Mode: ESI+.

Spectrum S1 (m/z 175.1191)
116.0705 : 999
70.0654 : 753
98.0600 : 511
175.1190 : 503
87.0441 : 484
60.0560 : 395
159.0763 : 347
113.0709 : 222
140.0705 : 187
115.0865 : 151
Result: The ion is C6H15N4O2+. RT = 0.3 min.
Annotated peaks: 70.0654 = C4H8N+; 87.0441 = C4H7O2+; 98.0600 = C5H8NO+; 113.0709 = C5H9N2O+; 115.0865 = C5H11N2O+; 116.0705 = C5H10NO2+; 175.1190 = C6H15N4O2+ precursor

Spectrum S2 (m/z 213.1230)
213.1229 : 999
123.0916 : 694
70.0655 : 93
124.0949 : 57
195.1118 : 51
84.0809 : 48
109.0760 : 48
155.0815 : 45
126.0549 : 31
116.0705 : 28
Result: The ion is C10H17N2O3+. RT = 0.3 min.
Annotated peaks: 70.0655 = C4H8N+; 84.0809 = C5H10N+; 109.0760 = C6H9N2+; 116.0705 = C5H10NO2+; 123.0916 = C7H11N2+; 126.0549 = C6H8NO2+; 155.0815 = C7H11N2O2+; 195.1118 = C10H15N2O2+; 213.1229 = C10H17N2O3+ precursor

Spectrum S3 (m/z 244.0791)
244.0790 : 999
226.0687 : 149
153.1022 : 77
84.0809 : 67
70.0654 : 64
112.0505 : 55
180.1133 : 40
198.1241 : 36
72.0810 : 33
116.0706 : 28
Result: Ion C8H15NNaO6+, likely [M+Na]+ of C8H15NO6; structure open. RT = 0.3 min.
Annotated peaks: 70.0654 = C4H8N+; 72.0810 = C4H10N+; 84.0809 = C5H10N+; 116.0706 = C5H10NO2+; 226.0687 = C8H13NNaO5+; 244.0790 = C8H15NNaO6+ precursor
Ranked candidates for C8H15NO6 [M+Na]+: 0.18 N-acetylglucosamine, CC(=O)NC1C(O)OC(CO)C(O)C1O; 0.10 N-Acetyl-D-Mannosamine, CC(=O)NC(C=O)C(O)C(O)C(O)CO; 0.72 other

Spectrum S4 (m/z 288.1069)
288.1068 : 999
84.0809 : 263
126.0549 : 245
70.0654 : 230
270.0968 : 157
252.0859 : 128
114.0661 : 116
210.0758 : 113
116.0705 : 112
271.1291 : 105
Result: Best ion formula, uncertain: C12H18NO7+. RT = 0.3 min.
Annotated peaks: 70.0654 = C4H8N+; 84.0809 = C5H10N+; 116.0705 = C5H10NO2+; 126.0549 = C6H8NO2+; 210.0758 = C10H12NO4+; 252.0859 = C12H14NO5+; 270.0968 = C12H16NO6+; 288.1068 = C12H18NO7+ precursor

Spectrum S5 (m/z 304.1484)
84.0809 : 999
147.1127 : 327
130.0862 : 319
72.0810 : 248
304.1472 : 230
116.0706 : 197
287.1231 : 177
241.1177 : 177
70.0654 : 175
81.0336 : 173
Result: Ion C12H22N3O6+, likely [M+H]+ of C12H21N3O6; structure open. RT = 0.4 min.
Annotated peaks: 70.0654 = C4H8N+; 72.0810 = C4H10N+; 81.0336 = C5H5O+; 84.0809 = C5H10N+; 116.0706 = C5H10NO2+; 130.0862 = C6H12NO2+; 147.1127 = C6H15N2O2+; 241.1177 = C11H17N2O4+; 287.1231 = C12H19N2O6+; 304.1472 = C12H22N3O6+ precursor

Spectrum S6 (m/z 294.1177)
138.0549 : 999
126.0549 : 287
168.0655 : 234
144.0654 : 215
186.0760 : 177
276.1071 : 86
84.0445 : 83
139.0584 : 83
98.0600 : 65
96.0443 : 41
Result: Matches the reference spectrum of N-Acetylmuramic Acid. Formula C11H19NO8, ion [M+H]+, structure CC(O)=NC1C(O)OC(CO)C(O)C1OC(C)C(=O)O. Stereochemistry is not determined. RT = 0.4 min.
Annotated peaks: 84.0445 = C4H6NO+; 96.0443 = C5H6NO+; 98.0600 = C5H8NO+; 126.0549 = C6H8NO2+; 138.0549 = C7H8NO2+; 144.0654 = C6H10NO3+; 168.0655 = C8H10NO3+; 186.0760 = C8H12NO4+; 276.1071 = C11H18NO7+

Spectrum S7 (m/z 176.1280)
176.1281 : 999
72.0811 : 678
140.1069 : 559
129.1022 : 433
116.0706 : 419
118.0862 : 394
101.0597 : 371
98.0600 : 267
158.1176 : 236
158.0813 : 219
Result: Ion C8H18NO3+, likely [M+H]+ of C8H17NO3; structure open. RT = 0.4 min.
Annotated peaks: 72.0811 = C4H10N+; 98.0600 = C5H8NO+; 101.0597 = C5H9O2+; 116.0706 = C5H10NO2+; 118.0862 = C5H12NO2+; 140.1069 = C8H14NO+; 158.1176 = C8H16NO2+; 176.1281 = C8H18NO3+ precursor
Ranked candidates for C8H17NO3 [M+H]+: 0.33 5-(2-hydroxypropylamino)pentanoic acid, CC(O)CNCCCCC(=O)O; 0.06 5-(1-hydroxypropan-2-ylamino)pentanoic acid, CC(CO)NCCCCC(=O)O; 0.61 other

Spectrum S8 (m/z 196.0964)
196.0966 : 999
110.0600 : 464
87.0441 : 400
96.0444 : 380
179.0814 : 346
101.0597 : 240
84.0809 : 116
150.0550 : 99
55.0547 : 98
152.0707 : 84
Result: The ion is C10H14NO3+. RT = 0.4 min.
Annotated peaks: 55.0547 = C4H7+; 84.0809 = C5H10N+; 87.0441 = C4H7O2+; 96.0444 = C5H6NO+; 101.0597 = C5H9O2+; 110.0600 = C6H8NO+; 150.0550 = C8H8NO2+; 152.0707 = C8H10NO2+; 196.0966 = C10H14NO3+ precursor

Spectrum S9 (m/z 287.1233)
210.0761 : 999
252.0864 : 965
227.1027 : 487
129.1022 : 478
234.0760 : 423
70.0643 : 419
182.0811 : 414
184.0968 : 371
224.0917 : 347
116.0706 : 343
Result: Best ion formula, uncertain: C12H19N2O6+. RT = 0.4 min.
Annotated peaks: 70.0643 = C4H8N+; 116.0706 = C5H10NO2+; 129.1022 = C6H13N2O+; 182.0811 = C9H12NO3+; 184.0968 = C9H14NO3+; 210.0761 = C10H12NO4+; 224.0917 = C11H14NO4+; 227.1027 = C10H15N2O4+; 234.0760 = C12H12NO4+; 252.0864 = C12H14NO5+

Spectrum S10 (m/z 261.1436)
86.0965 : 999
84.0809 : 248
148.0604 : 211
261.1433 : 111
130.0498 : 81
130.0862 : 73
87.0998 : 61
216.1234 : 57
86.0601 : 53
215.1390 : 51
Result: [M+H]+ of C11H20N2O5. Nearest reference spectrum Leu-Glu, CC(C)CC(N)C(=O)NC(CCC(=O)O)C(=O)O; the fit is partial, so an isomer is as likely. RT = 0.4 min.
Annotated peaks: 84.0809 = C5H10N+; 86.0965 = C5H12N+; 130.0498 = C5H8NO3+; 130.0862 = C6H12NO2+; 148.0604 = C5H10NO4+; 215.1390 = C10H19N2O3+; 261.1433 = C11H21N2O5+ precursor

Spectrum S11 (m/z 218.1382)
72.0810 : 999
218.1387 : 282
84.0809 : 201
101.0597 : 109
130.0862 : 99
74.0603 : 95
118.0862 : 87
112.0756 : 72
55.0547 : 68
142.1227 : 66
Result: The ion is C10H20NO4+. RT = 0.4 min.
Annotated peaks: 55.0547 = C4H7+; 72.0810 = C4H10N+; 74.0603 = C3H8NO+; 84.0809 = C5H10N+; 101.0597 = C5H9O2+; 112.0756 = C6H10NO+; 118.0862 = C5H12NO2+; 130.0862 = C6H12NO2+; 142.1227 = C8H16NO+; 218.1387 = C10H20NO4+ precursor

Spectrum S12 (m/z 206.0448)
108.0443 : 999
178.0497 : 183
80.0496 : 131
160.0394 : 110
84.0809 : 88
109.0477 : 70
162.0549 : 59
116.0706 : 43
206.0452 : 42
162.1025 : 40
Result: The ion is C10H8NO4+. RT = 0.5 min.
Annotated peaks: 108.0443 = C6H6NO+; 160.0394 = C9H6NO2+; 162.0549 = C9H8NO2+; 178.0497 = C9H8NO3+; 206.0452 = C10H8NO4+ precursor

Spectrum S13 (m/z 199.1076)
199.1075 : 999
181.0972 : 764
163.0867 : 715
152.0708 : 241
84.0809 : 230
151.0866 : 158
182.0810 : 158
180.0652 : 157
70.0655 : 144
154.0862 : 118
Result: Ion C9H15N2O3+, likely [M+H]+ of C9H14N2O3; structure open. RT = 0.5 min.
Annotated peaks: 70.0655 = C4H8N+; 84.0809 = C5H10N+; 151.0866 = C8H11N2O+; 152.0708 = C8H10NO2+; 154.0862 = C8H12NO2+; 163.0867 = C9H11N2O+; 181.0972 = C9H13N2O2+; 182.0810 = C9H12NO3+; 199.1075 = C9H15N2O3+ precursor
Ranked candidates for C9H14N2O3 [M+H]+: 0.08 2-Methyl-3-(2',3',4'-trihydroxybutyl)pyrazine, Cc1nccnc1CC(O)C(O)CO; 0.04 4-(6-methylpyrazin-2-yl)butane-1,2,3-triol, Cc1cncc(CC(O)C(O)CO)n1; 0.88 other

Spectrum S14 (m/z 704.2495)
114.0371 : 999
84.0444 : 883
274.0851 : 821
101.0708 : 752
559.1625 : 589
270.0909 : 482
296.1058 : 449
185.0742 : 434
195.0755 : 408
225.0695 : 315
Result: Ion C26H46N3O17S+; neutral C26H45N3O17S, RDBE 6; structure open. RT = 0.5 min.
Annotated peaks: 84.0444 = C4H6NO+; 101.0708 = C4H9N2O+; 114.0371 = C5H8NS+; 185.0742 = C8H13N2OS+; 195.0755 = C9H11N2O3+

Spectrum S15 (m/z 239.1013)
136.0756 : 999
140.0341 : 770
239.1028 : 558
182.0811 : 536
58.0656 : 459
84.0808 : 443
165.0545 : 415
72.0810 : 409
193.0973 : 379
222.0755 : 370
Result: The ion is C11H15N2O4+. Likely class: Carboxylic acids and derivatives. RT = 0.5 min.
Annotated peaks: 58.0656 = C3H8N+; 72.0810 = C4H10N+; 84.0808 = C5H10N+; 136.0756 = C8H10NO+; 140.0341 = C6H6NO3+; 165.0545 = C9H9O3+; 182.0811 = C9H12NO3+; 193.0973 = C10H13N2O2+; 222.0755 = C11H12NO4+; 239.1028 = C11H15N2O4+ precursor

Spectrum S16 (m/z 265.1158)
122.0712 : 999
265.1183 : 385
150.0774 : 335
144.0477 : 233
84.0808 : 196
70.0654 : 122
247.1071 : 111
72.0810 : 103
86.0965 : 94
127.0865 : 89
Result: The ion is C11H18N2NaO4+. Another ion of the same compound would help confirm this. RT = 0.5 min.
Annotated peaks: 70.0654 = C4H8N+; 72.0810 = C4H10N+; 84.0808 = C5H10N+; 86.0965 = C5H12N+; 127.0865 = C6H11N2O+; 265.1183 = C11H18N2NaO4+ precursor

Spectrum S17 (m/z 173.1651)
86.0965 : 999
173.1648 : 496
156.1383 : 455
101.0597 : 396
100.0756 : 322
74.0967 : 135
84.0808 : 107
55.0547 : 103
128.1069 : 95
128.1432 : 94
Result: Ion C9H21N2O+, likely [M+H]+ of C9H20N2O; structure open. RT = 0.5 min.
Annotated peaks: 55.0547 = C4H7+; 74.0967 = C4H12N+; 84.0808 = C5H10N+; 86.0965 = C5H12N+; 100.0756 = C5H10NO+; 128.1069 = C7H14NO+; 128.1432 = C8H18N+; 156.1383 = C9H18NO+; 173.1648 = C9H21N2O+ precursor

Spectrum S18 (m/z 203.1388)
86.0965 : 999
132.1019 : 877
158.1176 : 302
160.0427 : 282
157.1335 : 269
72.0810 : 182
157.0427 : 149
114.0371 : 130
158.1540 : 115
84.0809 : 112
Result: Ion C9H19N2O3+, likely [M+H]+ of C9H18N2O3; structure open. Likely class: Carboxylic acids and derivatives. RT = 0.6 min.
Annotated peaks: 72.0810 = C4H10N+; 84.0809 = C5H10N+; 86.0965 = C5H12N+; 132.1019 = C6H14NO2+; 157.1335 = C8H17N2O+; 158.1176 = C8H16NO2+
Ranked candidates for C9H18N2O3 [M+H]+: 0.07 Ala-Leu, CC(C)CC(NC(=O)C(C)N)C(=O)O; 0.05 2-(3-aminopropanoylamino)-3-methylpentanoic acid, CCC(C)C(NC(=O)CCN)C(=O)O; 0.04 Ala-Ile, CCC(C)C(NC(=O)C(C)N)C(=O)O; 0.84 other

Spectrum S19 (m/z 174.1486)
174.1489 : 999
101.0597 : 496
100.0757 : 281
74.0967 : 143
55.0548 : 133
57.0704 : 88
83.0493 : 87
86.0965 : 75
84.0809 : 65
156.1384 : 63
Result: Ion C9H20NO2+, likely [M+H]+ of C9H19NO2; structure open. RT = 0.6 min.
Annotated peaks: 55.0548 = C4H7+; 57.0704 = C4H9+; 74.0967 = C4H12N+; 83.0493 = C5H7O+; 84.0809 = C5H10N+; 86.0965 = C5H12N+; 100.0757 = C5H10NO+; 101.0597 = C5H9O2+; 156.1384 = C9H18NO+; 174.1489 = C9H20NO2+ precursor

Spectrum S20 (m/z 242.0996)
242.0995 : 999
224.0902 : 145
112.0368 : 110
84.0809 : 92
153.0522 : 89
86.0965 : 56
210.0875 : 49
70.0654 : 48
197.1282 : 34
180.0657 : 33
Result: Ion C9H17NNaO5+, likely [M+Na]+ of C9H17NO5; structure open. RT = 0.6 min.
Annotated peaks: 70.0654 = C4H8N+; 84.0809 = C5H10N+; 86.0965 = C5H12N+; 112.0368 = C3H7NNaO2+; 153.0522 = C6H10NaO3+; 224.0902 = C9H15NNaO4+; 242.0995 = C9H17NNaO5+ precursor
Ranked candidates for C9H17NO5 [M+Na]+: 0.27 pantothenic acid, CC(C)(CO)C(O)C(=O)NCCC(=O)O; 0.73 other

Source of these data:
Source: Mus musculus
Instrument: Q Exactive
Study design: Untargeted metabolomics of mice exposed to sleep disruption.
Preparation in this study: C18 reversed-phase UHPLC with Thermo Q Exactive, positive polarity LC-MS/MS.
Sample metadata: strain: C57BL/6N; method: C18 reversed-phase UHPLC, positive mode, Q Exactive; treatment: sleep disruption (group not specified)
Project: ONR MouseStudy
